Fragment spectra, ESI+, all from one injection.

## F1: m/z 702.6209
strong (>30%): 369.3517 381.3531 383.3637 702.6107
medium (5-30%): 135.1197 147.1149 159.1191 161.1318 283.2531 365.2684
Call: Fragments are those of a cholesteryl ester. Mass fits CE 21:5, C48H76O2, as [M+NH4]+. tR 10.5 min.
Peak formulas, by exact mass: 161.1318 C12H17+; 369.3517 C27H45+; 381.3531 C28H45+; 702.6107 C48H80NO2+ (precursor)

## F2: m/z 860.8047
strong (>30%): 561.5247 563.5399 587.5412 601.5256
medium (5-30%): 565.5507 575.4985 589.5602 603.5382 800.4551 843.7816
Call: C55H106NO5+; most likely C55H102O5 as [M+NH4]+. No structure assigned. Class: Glycerolipids. tR 10.8 min.
Peak formulas, by exact mass: 561.5247 C37H69O3+; 563.5399 C37H71O3+; 587.5412 C39H71O3+; 603.5382 C39H71O4+; 843.7816 C55H103O5+ (loss of NH3)

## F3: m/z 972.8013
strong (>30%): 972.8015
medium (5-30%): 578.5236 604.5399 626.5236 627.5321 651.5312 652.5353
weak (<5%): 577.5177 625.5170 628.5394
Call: Ion formula C63H106NO6+; adduct and structure open. Class: Glycerolipids. tR 10.3 min.
Peak formulas, by exact mass: 577.5177 C37H69O4+; 604.5399 C39H72O4+•; 625.5170 C41H69O4+; 627.5321 C41H71O4+; 972.8015 C63H106NO6+ (precursor)

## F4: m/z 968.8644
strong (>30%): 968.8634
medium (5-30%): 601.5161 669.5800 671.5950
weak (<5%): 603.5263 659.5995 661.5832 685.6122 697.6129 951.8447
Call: Ion formula C60H115NNaO6+; adduct and structure open. Another ion of the same compound would help confirm this. tR 11.1 min.
Peak formulas, by exact mass: 601.5161 C37H70NaO4+; 659.5995 C43H79O4+; 669.5800 C42H78NaO4+; 697.6129 C44H82NaO4+; 968.8634 C60H115NNaO6+ (precursor)

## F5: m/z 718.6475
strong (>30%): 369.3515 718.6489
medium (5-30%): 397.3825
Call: Level 3: CE 22:4 | C49H80O2 | [M+NH4]+. The chain is known only by its carbons and double bonds. tR 10.8 min.
Peak formulas, by exact mass: 369.3515 C27H45+; 397.3825 C29H49+; 718.6489 C49H84NO2+ (precursor)

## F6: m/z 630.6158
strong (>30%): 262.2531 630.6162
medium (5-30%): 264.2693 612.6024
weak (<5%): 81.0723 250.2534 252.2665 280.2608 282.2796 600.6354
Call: ceramide; Cer 42:2;O2; C42H81NO3; [M+H-H2O]+. tR 10.5 min.
Peak formulas, by exact mass: 250.2534 C17H32N+; 262.2531 C18H32N+; 264.2693 C18H34N+; 282.2796 C18H36NO+; 630.6162 C42H80NO2+ (precursor)

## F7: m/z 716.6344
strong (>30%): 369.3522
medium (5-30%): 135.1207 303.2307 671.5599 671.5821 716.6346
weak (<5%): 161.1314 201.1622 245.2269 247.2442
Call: Lipid: CE 22:5 (C49H78O2, [M+NH4]+). tR 10.7 min.
Peak formulas, by exact mass: 303.2307 C20H31O2+; 369.3522 C27H45+; 716.6346 C49H82NO2+ (precursor)

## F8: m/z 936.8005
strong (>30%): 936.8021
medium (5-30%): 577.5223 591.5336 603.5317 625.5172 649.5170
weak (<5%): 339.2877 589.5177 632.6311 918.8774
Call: Ion formula C60H106NO6+; adduct and structure open. Class: Glycerolipids. tR 10.4 min.
Peak formulas, by exact mass: 589.5177 C38H69O4+; 591.5336 C38H71O4+; 625.5172 C41H69O4+; 632.6311 C42H82NO2+; 649.5170 C43H69O4+; 936.8021 C60H106NO6+ (precursor)

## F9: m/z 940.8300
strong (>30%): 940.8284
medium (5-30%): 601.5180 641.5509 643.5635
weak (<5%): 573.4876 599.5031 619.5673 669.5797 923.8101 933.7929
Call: Level 3: TG 57:5 | C60H106O6 | [M+NH4]+. Only the total of carbons and double bonds is known. tR 10.8 min.
Peak formulas, by exact mass: 573.4876 C37H65O4+; 599.5031 C39H67O4+; 601.5180 C39H69O4+; 619.5673 C40H75O4+; 641.5509 C42H73O4+; 643.5635 C42H75O4+; 669.5797 C44H77O4+; 923.8101 C60H107O6+ (loss of NH3); 940.8284 C60H110NO6+ (precursor)

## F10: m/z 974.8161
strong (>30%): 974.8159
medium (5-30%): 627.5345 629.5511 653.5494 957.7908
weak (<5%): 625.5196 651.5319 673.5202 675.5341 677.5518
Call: triacylglycerol; TG 60:9; C63H104O6; [M+NH4]+. tR 10.3 min.
Peak formulas, by exact mass: 625.5196 C41H69O4+; 627.5345 C41H71O4+; 629.5511 C41H73O4+; 651.5319 C43H71O4+; 653.5494 C43H73O4+; 673.5202 C45H69O4+; 675.5341 C45H71O4+; 677.5518 C45H73O4+; 957.7908 C63H105O6+ (loss of NH3); 974.8159 C63H108NO6+ (precursor)

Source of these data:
Species named by the depositors: Homo sapiens/Rattus norvegicus
Run details: method: QTOF positive mode
Data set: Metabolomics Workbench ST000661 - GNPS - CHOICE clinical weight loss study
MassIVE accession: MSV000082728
